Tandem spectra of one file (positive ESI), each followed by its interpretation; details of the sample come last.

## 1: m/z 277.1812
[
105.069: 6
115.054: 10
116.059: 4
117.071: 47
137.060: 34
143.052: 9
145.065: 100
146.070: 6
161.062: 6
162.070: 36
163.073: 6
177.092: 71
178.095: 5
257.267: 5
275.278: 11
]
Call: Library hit: 6-Gingerol; C17H26O4; [M+H-H2O]+; CCCCCC(O)CC(=O)CCc1ccc(O)c(OC)c1. Compound class: Benzenoids > Phenols. It comes off at 4.5 min.
Peak formulas, by exact mass: 115.054 C9H7+ | 117.071 C9H9+ | 137.060 C8H9O2+ | 145.065 C10H9O+ | 161.062 C10H9O2+ | 177.092 C11H13O2+

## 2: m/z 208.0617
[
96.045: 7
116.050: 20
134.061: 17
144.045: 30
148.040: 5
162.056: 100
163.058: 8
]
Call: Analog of 2-oxo-1,2,3,4-tetrahydroquinoline-4-carboxylic acid (O=C1CC(C(=O)O)c2ccccc2N1); mass difference +15.9949, +O. Likely C10H9NO4, observed as [M+H]+. The scaffold is a hypothesis. It comes off at 1.5 min.
Peak formulas, by exact mass: 134.061 C8H8NO+ | 144.045 C9H6NO+ | 148.040 C8H6NO2+ | 162.056 C9H8NO2+

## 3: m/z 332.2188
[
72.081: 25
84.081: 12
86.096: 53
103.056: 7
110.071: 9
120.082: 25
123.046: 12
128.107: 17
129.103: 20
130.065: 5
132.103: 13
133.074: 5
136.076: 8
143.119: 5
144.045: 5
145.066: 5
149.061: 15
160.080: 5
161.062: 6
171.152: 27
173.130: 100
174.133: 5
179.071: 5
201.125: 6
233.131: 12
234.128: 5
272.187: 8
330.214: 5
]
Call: C15H30N3O5+; most likely C15H29N3O5 as [M+H]+. No structure assigned. It comes off at 2.7 min.
Peak formulas, by exact mass: 72.081 C4H10N+ | 84.081 C5H10N+ | 86.096 C5H12N+ | 103.056 C8H7+ | 110.071 C5H8N3+ | 120.082 C8H10N+ | 123.046 C7H7O2+ | 128.107 C7H14NO+ | 129.103 C6H13N2O+ | 130.065 C9H8N+ | 132.103 C6H14NO2+ | 136.076 C8H10NO+ | 143.119 C7H15N2O+ | 144.045 C9H6NO+ | 145.066 C10H9O+ | 149.061 C9H9O2+ | 161.062 C10H9O2+ | 171.152 C9H19N2O+ | 173.130 C8H17N2O2+ | 179.071 C10H11O3+ | 201.125 C9H17N2O3+ | 233.131 C13H17N2O2+ | 272.187 C14H26NO4+

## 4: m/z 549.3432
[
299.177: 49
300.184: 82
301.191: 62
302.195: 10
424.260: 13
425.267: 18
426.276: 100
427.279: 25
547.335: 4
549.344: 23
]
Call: C32H45N4O4+; most likely C32H44N4O4 as [M+H]+. No structure assigned. Class: Tetrapyrroles and derivatives. It comes off at 4.0 min.
Peak formulas, by exact mass: 299.177 C18H23N2O2+ | 424.260 C25H34N3O3+ | 425.267 C27H37O4+ | 426.276 C25H36N3O3+ | 549.344 precursor

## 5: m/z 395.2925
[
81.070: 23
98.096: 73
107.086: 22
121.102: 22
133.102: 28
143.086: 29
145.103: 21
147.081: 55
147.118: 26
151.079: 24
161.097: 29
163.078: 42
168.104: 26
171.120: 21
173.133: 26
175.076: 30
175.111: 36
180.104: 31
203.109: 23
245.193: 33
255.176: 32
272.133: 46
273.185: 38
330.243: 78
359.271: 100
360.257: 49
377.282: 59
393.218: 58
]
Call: C22H39N2O4+ fits the precursor and fragments; [M+H]+ of C22H38N2O4. Structure not assigned. It comes off at 4.1 min.
Peak formulas, by exact mass: 81.070 C6H9+ | 98.096 C6H12N+ | 107.086 C8H11+ | 121.102 C9H13+ | 133.102 C10H13+ | 143.086 C11H11+ | 145.103 C11H13+ | 147.081 C10H11O+ | 147.118 C11H15+ | 161.097 C11H13O+ | 163.078 C10H11O2+ | 168.104 C9H14NO2+ | 173.133 C13H17+ | 175.076 C11H11O2+ | 175.111 C12H15O+ | 180.104 C10H14NO2+ | 203.109 C13H15O2+ | 245.193 C17H25O+ | 273.185 C13H25N2O4+ | 330.243 C21H32NO2+ | 359.271 C22H35N2O2+ | 360.257 C22H34NO3+ | 377.282 C22H37N2O3+

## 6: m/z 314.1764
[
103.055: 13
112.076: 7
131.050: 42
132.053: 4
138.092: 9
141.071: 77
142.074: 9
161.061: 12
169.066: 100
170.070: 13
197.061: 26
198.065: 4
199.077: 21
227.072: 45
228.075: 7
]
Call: The ion is C19H24NO3+. Class: Benzodioxoles. It comes off at 5.1 min.
Peak formulas, by exact mass: 103.055 C8H7+ | 112.076 C6H10NO+ | 131.050 C9H7O+ | 138.092 C8H12NO+ | 141.071 C11H9+ | 161.061 C10H9O2+ | 169.066 C12H9O+ | 197.061 C13H9O2+ | 199.077 C13H11O2+ | 227.072 C14H11O3+

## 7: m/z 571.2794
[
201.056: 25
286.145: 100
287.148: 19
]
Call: The ion is C34H39N2O6+. Class: Benzodioxoles. It comes off at 4.8 min.
Peak formulas, by exact mass: 201.056 C12H9O3+ | 286.145 C17H20NO3+

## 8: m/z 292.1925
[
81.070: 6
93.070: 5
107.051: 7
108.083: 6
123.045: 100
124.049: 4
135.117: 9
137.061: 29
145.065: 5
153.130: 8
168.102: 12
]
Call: The ion is C17H26NO3+. It comes off at 4.5 min.
Possible structures for C17H25NO3 [M+H]+ (probability): 0.27 N-[(3,4-dihydroxyphenyl)methyl]-8-methylnon-6-enamide, CC(C)C=CCCCCC(=O)NCc1ccc(O)c(O)c1 | 0.04 C=CCCCCCCCC(=O)NCc1ccc(O)c(O)c1 (in silico) | 0.69 none of these
Peak formulas, by exact mass: 81.070 C6H9+ | 93.070 C7H9+ | 107.051 C7H7O+ | 108.083 C7H10N+ | 123.045 C7H7O2+ | 135.117 C10H15+ | 137.061 C8H9O2+ | 145.065 C10H9O+ | 153.130 C10H17O+ | 168.102 C9H14NO2+

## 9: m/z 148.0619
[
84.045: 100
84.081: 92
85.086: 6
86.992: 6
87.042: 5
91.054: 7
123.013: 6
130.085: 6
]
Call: Best structure, with high confidence: glutamic acid, NC(CCC(=O)O)C(=O)O (C5H9NO4, [M+H]+). Class: Carboxylic acids and derivatives. It comes off at 0.4 min.
Possible structures for C5H9NO4 [M+H]+ (probability): 0.95 glutamic acid, NC(CCC(=O)O)C(=O)O | 0.05 none of these
Peak formulas, by exact mass: 84.045 C4H6NO+

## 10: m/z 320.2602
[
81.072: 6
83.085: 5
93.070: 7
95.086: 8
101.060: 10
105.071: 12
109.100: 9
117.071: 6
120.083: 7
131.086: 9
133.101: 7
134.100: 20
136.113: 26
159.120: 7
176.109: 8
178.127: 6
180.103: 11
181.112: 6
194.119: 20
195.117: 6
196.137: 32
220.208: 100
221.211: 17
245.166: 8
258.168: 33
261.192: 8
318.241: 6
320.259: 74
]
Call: The ion is C20H34NO2+. It comes off at 4.3 min.
Peak formulas, by exact mass: 81.072 C6H9+ | 83.085 C6H11+ | 93.070 C7H9+ | 95.086 C7H11+ | 101.060 C5H9O2+ | 105.071 C8H9+ | 109.100 C8H13+ | 117.071 C9H9+ | 120.083 C8H10N+ | 131.086 C10H11+ | 133.101 C10H13+ | 136.113 C9H14N+ | 176.109 C11H14NO+ | 180.103 C10H14NO2+ | 194.119 C11H16NO2+ | 220.208 C15H26N+ | 320.259 precursor

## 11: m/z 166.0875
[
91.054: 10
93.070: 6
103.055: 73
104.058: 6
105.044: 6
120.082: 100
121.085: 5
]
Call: Putatively Phenylalanine (C9H11NO2, [M+H]+): NC(Cc1ccccc1)C(=O)O. Class: Carboxylic acids and derivatives. It comes off at 0.3 min.
Peak formulas, by exact mass: 91.054 C7H7+ benzyl/tropylium | 93.070 C7H9+ | 103.055 C8H7+ | 120.082 C8H10N+ phenylalanine immonium

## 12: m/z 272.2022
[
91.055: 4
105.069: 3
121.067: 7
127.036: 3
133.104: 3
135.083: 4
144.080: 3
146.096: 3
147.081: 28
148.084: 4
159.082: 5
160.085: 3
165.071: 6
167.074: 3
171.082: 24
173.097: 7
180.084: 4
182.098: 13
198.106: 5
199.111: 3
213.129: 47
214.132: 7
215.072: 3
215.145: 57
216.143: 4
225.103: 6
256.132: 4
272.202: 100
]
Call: The ion is C18H26NO+. Class: Morphinans. It comes off at 3.5 min.
Peak formulas, by exact mass: 91.055 C7H7+ | 105.069 C8H9+ | 121.067 C8H9O+ | 144.080 C10H10N+ | 146.096 C10H12N+ | 147.081 C10H11O+ | 159.082 C11H11O+ | 171.082 C12H11O+ | 173.097 C12H13O+ | 199.111 C14H15O+ | 213.129 C15H17O+ | 215.145 C15H19O+ | 272.202 precursor

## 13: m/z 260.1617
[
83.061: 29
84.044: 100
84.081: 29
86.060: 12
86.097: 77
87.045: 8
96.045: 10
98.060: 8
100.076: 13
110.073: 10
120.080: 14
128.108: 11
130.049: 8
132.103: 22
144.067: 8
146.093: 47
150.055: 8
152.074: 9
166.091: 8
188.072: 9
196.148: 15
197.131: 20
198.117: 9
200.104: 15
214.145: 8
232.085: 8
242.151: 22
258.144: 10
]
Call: C11H22N3O4+; most likely C11H21N3O4 as [M+H]+. No structure assigned. Class: Carboxylic acids and derivatives. It comes off at 0.5 min.
Possible structures for C11H21N3O4 [M+H]+ (probability): 0.10 Gln-Ile, CCC(C)C(NC(=O)C(N)CCC(N)=O)C(=O)O | 0.90 none of these
Peak formulas, by exact mass: 83.061 C4H7N2+ | 84.044 C4H6NO+ | 84.081 C5H10N+ | 86.060 C4H8NO+ | 86.097 C5H12N+ | 87.045 C4H7O2+ | 96.045 C5H6NO+ | 98.060 C5H8NO+ | 100.076 C5H10NO+ | 110.073 C5H8N3+ | 120.080 C8H10N+ | 128.108 C7H14NO+ | 132.103 C6H14NO2+ | 144.067 C6H10NO3+ | 146.093 C5H12N3O2+ | 150.055 C8H8NO2+ | 196.148 C10H18N3O+ | 197.131 C10H17N2O2+ | 200.104 C8H14N3O3+ | 242.151 C11H20N3O3+

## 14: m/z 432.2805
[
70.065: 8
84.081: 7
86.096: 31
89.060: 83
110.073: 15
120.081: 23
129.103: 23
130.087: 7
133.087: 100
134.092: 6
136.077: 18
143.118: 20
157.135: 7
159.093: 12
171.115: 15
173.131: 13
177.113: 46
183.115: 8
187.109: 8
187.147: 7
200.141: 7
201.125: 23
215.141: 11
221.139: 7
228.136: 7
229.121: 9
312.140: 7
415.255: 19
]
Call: The ion is C18H42NO10+. Class: Organooxygen compounds. It comes off at 2.7 min.
Peak formulas, by exact mass: 89.060 C4H9O2+ | 133.087 C6H13O3+ | 177.113 C8H17O4+ | 221.139 C10H21O5+ | 229.121 C15H17O2+ | 415.255 C18H39O10+

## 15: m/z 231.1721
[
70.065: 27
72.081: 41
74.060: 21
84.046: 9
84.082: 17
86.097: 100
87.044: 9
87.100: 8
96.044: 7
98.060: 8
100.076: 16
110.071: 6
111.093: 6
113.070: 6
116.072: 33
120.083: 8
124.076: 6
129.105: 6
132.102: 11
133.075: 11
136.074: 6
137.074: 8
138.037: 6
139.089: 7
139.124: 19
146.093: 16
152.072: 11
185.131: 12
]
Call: C11H23N2O3+; most likely C11H22N2O3 as [M+H]+. No structure assigned. Class: Carboxylic acids and derivatives. It comes off at 0.5 min.
Possible structures for C11H22N2O3 [M+H]+ (probability): 0.06 ValylIsoleucine, CCC(C)C(NC(=O)C(N)C(C)C)C(=O)O | 0.06 Leucylvaline, CC(C)CC(N)C(=O)NC(C(=O)O)C(C)C | 0.03 Valylleucine, CC(C)CC(NC(=O)C(N)C(C)C)C(=O)O | 0.85 none of these
Peak formulas, by exact mass: 70.065 C4H8N+ | 72.081 C4H10N+ | 74.060 C3H8NO+ | 84.046 C4H6NO+ | 84.082 C5H10N+ | 86.097 C5H12N+ | 87.044 C4H7O2+ | 96.044 C5H6NO+ | 98.060 C5H8NO+ | 100.076 C5H10NO+ | 111.093 C6H11N2+ | 113.070 C5H9N2O+ | 116.072 C5H10NO2+ | 120.083 C8H10N+ | 124.076 C7H10NO+ | 132.102 C6H14NO2+ | 139.124 C8H15N2+ | 185.131 C9H17N2O2+

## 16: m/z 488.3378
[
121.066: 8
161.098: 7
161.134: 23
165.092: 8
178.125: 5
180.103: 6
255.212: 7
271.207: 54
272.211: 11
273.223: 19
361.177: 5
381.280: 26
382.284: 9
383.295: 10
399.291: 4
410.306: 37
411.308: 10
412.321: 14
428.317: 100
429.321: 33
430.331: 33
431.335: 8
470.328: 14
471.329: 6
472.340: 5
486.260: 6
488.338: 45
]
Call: C29H46NO5+; most likely C29H45NO5 as [M+H]+. No structure assigned. Class: Steroids and steroid derivatives. It comes off at 4.2 min.
Peak formulas, by exact mass: 121.066 C8H9O+ | 161.098 C11H13O+ | 161.134 C12H17+ | 165.092 C10H13O2+ | 178.125 C11H16NO+ | 180.103 C10H14NO2+ | 255.212 C19H27+ | 271.207 C19H27O+ | 273.223 C19H29O+ | 381.280 C26H37O2+ | 383.295 C26H39O2+ | 399.291 C26H39O3+ | 410.306 C27H40NO2+ | 412.321 C27H42NO2+ | 428.317 C27H42NO3+ | 430.331 C27H44NO3+ | 470.328 C29H44NO4+ | 488.338 precursor

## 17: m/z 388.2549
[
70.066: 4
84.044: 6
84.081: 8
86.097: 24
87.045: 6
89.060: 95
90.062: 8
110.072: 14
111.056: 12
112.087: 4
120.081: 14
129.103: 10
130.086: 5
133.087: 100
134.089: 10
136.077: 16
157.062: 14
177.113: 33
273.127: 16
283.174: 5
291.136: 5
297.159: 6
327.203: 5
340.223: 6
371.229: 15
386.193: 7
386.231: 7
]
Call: The ion is C16H38NO9+. Class: Organooxygen compounds. It comes off at 2.5 min.
Peak formulas, by exact mass: 87.045 C4H7O2+ | 89.060 C4H9O2+ | 133.087 C6H13O3+ | 177.113 C8H17O4+ | 283.174 C12H27O7+ | 327.203 C14H31O8+ | 371.229 C16H35O9+

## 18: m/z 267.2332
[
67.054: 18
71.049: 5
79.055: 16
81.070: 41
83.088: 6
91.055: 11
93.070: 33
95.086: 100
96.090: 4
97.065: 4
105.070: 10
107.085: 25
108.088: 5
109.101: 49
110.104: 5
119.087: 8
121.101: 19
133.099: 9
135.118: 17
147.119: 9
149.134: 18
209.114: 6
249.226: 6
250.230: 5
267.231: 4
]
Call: The ion is C17H31O2+. It comes off at 4.9 min.
Peak formulas, by exact mass: 67.054 C5H7+ | 71.049 C4H7O+ | 79.055 C6H7+ | 81.070 C6H9+ | 91.055 C7H7+ | 93.070 C7H9+ | 95.086 C7H11+ | 97.065 C6H9O+ | 105.070 C8H9+ | 107.085 C8H11+ | 109.101 C8H13+ | 119.087 C9H11+ | 121.101 C9H13+ | 135.118 C10H15+ | 149.134 C11H17+ | 267.231 precursor

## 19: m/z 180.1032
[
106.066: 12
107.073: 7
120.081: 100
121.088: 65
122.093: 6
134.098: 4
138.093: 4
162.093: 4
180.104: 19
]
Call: The ion is C10H14NO2+. Class: Pyridines and derivatives. It comes off at 3.7 min.
Peak formulas, by exact mass: 106.066 C7H8N+ | 120.081 C8H10N+ | 134.098 C9H12N+ | 138.093 C8H12NO+ | 162.093 C10H12NO+ | 180.104 precursor

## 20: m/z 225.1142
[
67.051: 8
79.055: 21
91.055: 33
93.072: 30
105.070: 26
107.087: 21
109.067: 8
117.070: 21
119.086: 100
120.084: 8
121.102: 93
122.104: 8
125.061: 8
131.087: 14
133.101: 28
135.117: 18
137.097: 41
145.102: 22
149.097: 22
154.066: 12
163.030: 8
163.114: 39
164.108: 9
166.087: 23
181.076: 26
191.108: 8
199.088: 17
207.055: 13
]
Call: The ion is C12H17O4+. It comes off at 2.8 min.
Peak formulas, by exact mass: 79.055 C6H7+ | 91.055 C7H7+ | 93.072 C7H9+ | 105.070 C8H9+ | 107.087 C8H11+ | 109.067 C7H9O+ | 117.070 C9H9+ | 119.086 C9H11+ | 121.102 C9H13+ | 125.061 C7H9O2+ | 131.087 C10H11+ | 133.101 C10H13+ | 135.117 C10H15+ | 137.097 C9H13O+ | 145.102 C11H13+ | 149.097 C10H13O+ | 163.114 C11H15O+

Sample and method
Sample origin: Homo sapiens
MS platform: maXis
This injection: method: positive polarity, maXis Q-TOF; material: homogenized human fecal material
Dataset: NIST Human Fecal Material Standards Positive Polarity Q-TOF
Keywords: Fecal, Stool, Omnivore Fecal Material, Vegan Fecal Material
